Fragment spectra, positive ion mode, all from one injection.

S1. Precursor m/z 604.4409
87.044 574 C4H7O2+
89.060 375
121.065 266 C8H9O+
131.070 293 C6H11O3+
133.086 309
147.080 282 C10H11O+
165.091 163 C10H13O2+
175.097 139 C8H15O4+
233.190 577 C16H25O+
277.216 999 C18H29O2+
Call: Ion C32H62NO9+, likely [M+NH4]+ of C32H58O9; structure open. (p = 0.99). Eluted at 643 s.

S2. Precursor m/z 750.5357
87.044 999 C4H7O2+
89.060 525 C4H9O2+
121.065 369 C8H9O+
131.070 355 C6H11O3+
133.086 480 C6H13O3+
147.080 369 C10H11O+
165.091 198 C10H13O2+
175.096 217 C8H15O4+
233.190 755 C16H25O+
277.216 954 C18H29O2+
Call: Ion C39H76NO12+, likely [M+NH4]+ of C39H72O12; structure open. (p = 0.97). Eluted at 647 s.

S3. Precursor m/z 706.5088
87.044 917 C4H7O2+
89.060 506
121.065 367 C8H9O+
131.070 459 C6H11O3+
133.086 473
147.080 346 C10H11O+
149.096 234 C10H13O+
175.097 292 C8H15O4+
233.190 965 C16H25O+
277.216 999 C18H29O2+
Call: Ion C37H72NO11+, likely [M+NH4]+ of C37H68O11; structure open. (p = 0.93). Eluted at 649 s.

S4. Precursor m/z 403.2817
95.085 110 C7H11+
109.101 122 C8H13+
129.018 706 C5H5O4+
139.002 145
157.013 353
185.080 396 C9H13O4+
269.036 109
322.245 285
340.258 128
403.283 999 C23H40NaO4+ precursor
Call: Ion formula C23H40NaO4+; adduct and structure open. This ion alone may not settle the call. (p = 0.97). Eluted at 664 s.

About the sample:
Source given for the study: environmental samples
Instrument: Q Exactive
Study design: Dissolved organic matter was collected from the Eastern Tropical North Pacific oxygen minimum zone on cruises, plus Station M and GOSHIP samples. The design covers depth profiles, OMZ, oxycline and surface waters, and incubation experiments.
Extract: solid phase extraction (PPL), methanol
Material: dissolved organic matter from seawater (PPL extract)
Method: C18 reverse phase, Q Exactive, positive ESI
Dataset: Lab ETNP 2017 and 2018
